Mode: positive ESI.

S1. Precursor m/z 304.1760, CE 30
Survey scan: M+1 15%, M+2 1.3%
113.0599 999 C6H9O2+; 167.1432 40 C11H19O+; 227.1644 32
What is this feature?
The ion is C14H26NO6+. Likely class: Carboxylic acids and derivatives. RT 60 s.

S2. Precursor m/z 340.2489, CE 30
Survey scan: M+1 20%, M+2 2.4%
81.0700 40 C6H9+; 85.0649 77 C5H9O+; 93.0700 44 C7H9+; 95.0857 657 C7H11+
107.0853 52 C8H11+; 109.1011 63 C8H13+; 113.0964 129 C7H13O+; 121.1015 133 C9H13+
135.0807 55 C9H11O+; 135.1169 61 C10H15+; 137.0960 40 C9H13O+; 161.0964 55 C11H13O+
181.1224 126 C11H17O2+; 205.1229 65; 209.1177 111 C12H17O3+; 229.1593 93 C16H21O+
241.1958 57 C18H25+ (loss of CH9NO4); 259.2067 73 C18H27O+ (loss of CH7NO3); 269.1906 100 C19H25O+ (loss of H9NO3); 277.2159 118
287.2010 381 C19H27O2+ (loss of 2 H2O + NH3); 305.2118 999 C19H29O3+ (loss of H2O + NH3)
Identity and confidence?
Ion C19H34NO4+, likely [M+NH4]+ of C19H30O4; structure open. RT 61 s.

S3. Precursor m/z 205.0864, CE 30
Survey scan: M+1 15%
87.0440 8 C4H7O2+; 145.0650 15 C10H9O+ (loss of C2H4O2); 149.0233 6 C8H5O3+ (loss of C4H8); 163.0758 57 C10H11O2+ (loss of C2H2O)
187.0756 7 C12H11O2+ (loss of H2O); 205.0863 999 precursor
What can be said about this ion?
The ion is C12H13O3+. RT 61 s.

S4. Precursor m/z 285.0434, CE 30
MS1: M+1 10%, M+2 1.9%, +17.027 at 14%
163.0756 36; 204.0789 48; 205.0864 999 C12H13O3+ (loss of SO3); 285.0433 320 precursor
What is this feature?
Ion C12H13O6S+; neutral C12H12O6S, RDBE 7; structure open. RT 62 s.

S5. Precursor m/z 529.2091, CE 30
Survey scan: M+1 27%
172.0762 163 C11H10NO+; 187.0867 36 C11H11N2O+; 190.0885 28; 198.8996 36
199.0863 32 C12H11N2O+; 215.0821 89 C12H11N2O2+; 229.0976 201 C13H13N2O2+; 241.0979 61 C14H13N2O2+
253.0979 33 C15H13N2O2+; 255.1129 75 C15H15N2O2+; 257.0936 75 C14H13N2O3+; 281.0927 31 C16H13N2O3+
295.1077 29 C17H15N2O3+; 299.1044 125; 451.1772 29 C27H23N4O3+ (loss of C2H6O3); 457.1884 161 C26H25N4O4+ (loss of C3H4O2)
467.2113 144; 469.1888 30 C27H25N4O4+ (loss of C2H4O2); 483.2038 93 C28H27N4O4+ (loss of CH2O2); 493.1887 81 C29H25N4O4+ (loss of 2 H2O)
511.1985 474 C29H27N4O5+ (loss of H2O); 529.2089 999 precursor
Annotation?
Ion C29H29N4O6+, likely [M+H]+ of C29H28N4O6; structure open. RT 64 s.

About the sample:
Species: Homo sapiens
MS platform: Thermo Q Exactive Plus Orbitrap
Time: time point 13
Material: jejunum lumen supernatant
Method: HILIC, positive mode
This injection: factor: Time point 13
Study: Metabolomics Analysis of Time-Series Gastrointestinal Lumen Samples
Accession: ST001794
